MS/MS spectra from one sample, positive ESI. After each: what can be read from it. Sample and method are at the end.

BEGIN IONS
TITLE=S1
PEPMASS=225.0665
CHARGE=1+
130.0365 35
133.0483 51
150.0423 35
152.0528 212
158.0637 40
170.0609 38
171.0537 64 C10H7N2O+ (loss of C3H2O)
172.0639 35
177.0214 59
178.0344 34
179.0604 999 C12H7N2+ (loss of CH2O2)
180.0612 338
197.0665 75
198.0699 42
206.0245 42
207.0579 385
208.0605 64
225.0667 91 C13H9N2O2+ (precursor)
END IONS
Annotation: C13H8N2O2, seen as [M+H]+; assigned to phenazine-1-carboxylic acid, O=C(O)c1cccc2nc3ccccc3nc12. Class: Diazanaphthalenes. RT 3.3 min.
Possible structures for C13H8N2O2 [M+H]+ (probability): phenazine-1-carboxylic acid, O=C(O)c1cccc2nc3ccccc3nc12: 98%; not listed: 2%

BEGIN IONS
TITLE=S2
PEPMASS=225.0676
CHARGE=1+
120.0459 27
130.0438 37
152.0484 132 C11H6N+ (loss of C2H3NO2)
153.0471 70
159.0669 47
170.0666 74
172.0764 30
178.0260 40
179.0598 999 C12H7N2+ (loss of CH2O2)
180.0635 123
181.0683 33
195.0851 28
197.0705 45 C12H9N2O+ (loss of CO)
198.0781 57
200.0754 25
207.0558 235 C13H7N2O+ (loss of H2O)
208.0588 80
225.0641 175 C13H9N2O2+ (precursor)
END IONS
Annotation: C13H8N2O2, seen as [M+H]+; assigned to phenazine-1-carboxylic acid, O=C(O)c1cccc2nc3ccccc3nc12. Class: Diazanaphthalenes. RT 3.4 min.
Possible structures for C13H8N2O2 [M+H]+ (probability): phenazine-1-carboxylic acid, O=C(O)c1cccc2nc3ccccc3nc12: 95%; not listed: 5%

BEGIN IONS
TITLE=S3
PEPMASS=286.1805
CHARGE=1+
118.0639 157 C8H8N+
147.0670 198
158.0614 202 C10H8NO+
159.0688 801
172.0724 495
175.0637 409
183.0685 334
184.0775 392 C12H10NO+
185.0849 305
186.0881 227
198.0918 297 C13H12NO+ (loss of C5H12O)
200.0975 190
206.8763 235
212.1014 173
240.1391 202 C16H18NO+ (loss of C2H6O)
268.1696 289 C18H22NO+ (loss of H2O)
270.1833 801
286.1791 999 C18H24NO2+ (precursor)
END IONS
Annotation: Likely formula C18H23NO2 ([M+H]+, ion C18H24NO2+). RT 3.6 min.
Possible structures for C18H23NO2 [M+H]+ (probability): CCCCCC=CCc1c(C)c(O)c2ccccc2[n+]1[O-]: 32%; not listed: 68%

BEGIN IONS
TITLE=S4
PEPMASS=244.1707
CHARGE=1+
120.0461 55 C7H6NO+
136.0577 28
145.0490 26
146.0577 102
159.0690 642
160.0695 88
168.0801 50
172.0776 202 C11H10NO+ (loss of C5H12)
175.0683 84
176.0586 28
182.0716 33
184.0797 115
185.0890 52
186.0900 83 C12H12NO+ (loss of C4H10)
187.0942 26
188.0719 50
242.1538 78
244.1714 999 C16H22NO+ (precursor)
END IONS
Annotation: C16H21NO, seen as [M+H]+; assigned to HHQ, CCCCCCCc1cc(=O)c2ccccc2[nH]1. Class: Quinolines and derivatives. RT 3.8 min.
Possible structures for C16H21NO [M+H]+ (probability): HHQ, CCCCCCCc1cc(=O)c2ccccc2[nH]1: 91%; not listed: 9%

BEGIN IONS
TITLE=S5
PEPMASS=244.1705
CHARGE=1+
120.0458 58 C7H6NO+
130.0634 33
142.0550 32
148.0734 51
154.0821 32
159.0696 994
160.0682 71
168.0821 60
172.0776 258 C11H10NO+ (loss of C5H12)
173.0716 68
175.0629 198
176.0581 32
184.0735 105
186.0821 56
189.0692 35
198.0588 34
242.1543 302
244.1701 999 C16H22NO+ (precursor)
END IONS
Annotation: C16H21NO, seen as [M+H]+; assigned to HHQ, CCCCCCCc1cc(=O)c2ccccc2[nH]1. Class: Quinolines and derivatives. RT 3.9 min.
Possible structures for C16H21NO [M+H]+ (probability): HHQ, CCCCCCCc1cc(=O)c2ccccc2[nH]1: 91%; not listed: 9%

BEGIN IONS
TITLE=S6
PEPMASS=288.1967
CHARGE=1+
146.0639 64
156.0747 62
158.0578 119
159.0665 743
160.0717 104
162.0554 144 C9H8NO2+
172.0776 163 C11H10NO+
173.0817 77
175.0618 182
183.0693 154
184.0776 303
185.0799 99
186.0858 94
188.0689 90 C11H10NO2+
198.0874 267
270.1852 472 C18H24NO+ (loss of H2O)
286.1796 439
288.1961 999 C18H26NO2+ (precursor)
END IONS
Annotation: Composition C18H26NO2+; not identified further. Class: Quinolines and derivatives. RT 3.9 min.

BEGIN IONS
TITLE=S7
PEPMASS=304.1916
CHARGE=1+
69.0694 59 C5H9+
146.0609 95 C9H8NO+
158.0604 135 C10H8NO+
159.0675 300
172.0789 65
174.0597 76
175.0595 185
176.0711 164 C10H10NO2+
186.0504 159
197.0906 66
198.0947 88
199.0965 109
201.0797 106
202.0860 68 C12H12NO2+
286.1812 999 C18H24NO2+ (loss of H2O)
287.1887 206
302.1782 131
304.1894 188 C18H26NO3+ (precursor)
END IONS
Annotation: Composition C18H26NO3+; not identified further. Class: Quinolines and derivatives. RT 4.1 min.

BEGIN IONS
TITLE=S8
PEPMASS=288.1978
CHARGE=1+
158.0601 56 C10H8NO+
159.0686 429
160.0713 43
162.0553 117 C9H8NO2+
172.0760 115 C11H10NO+
173.0796 40
175.0621 94
176.0689 35 C10H10NO2+
183.0694 34
184.0743 78
186.0883 154
188.0708 33 C11H10NO2+
198.0928 80
199.0949 19
200.1038 19
270.1840 28 C18H24NO+ (loss of H2O)
286.1799 204
288.1972 999 C18H26NO2+ (precursor)
END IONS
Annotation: Composition C18H26NO2+; not identified further. Class: Quinolines and derivatives. RT 4.4 min.

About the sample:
Sample origin: Pseudomonas aeruginosa
MS platform: microTOF LC
Study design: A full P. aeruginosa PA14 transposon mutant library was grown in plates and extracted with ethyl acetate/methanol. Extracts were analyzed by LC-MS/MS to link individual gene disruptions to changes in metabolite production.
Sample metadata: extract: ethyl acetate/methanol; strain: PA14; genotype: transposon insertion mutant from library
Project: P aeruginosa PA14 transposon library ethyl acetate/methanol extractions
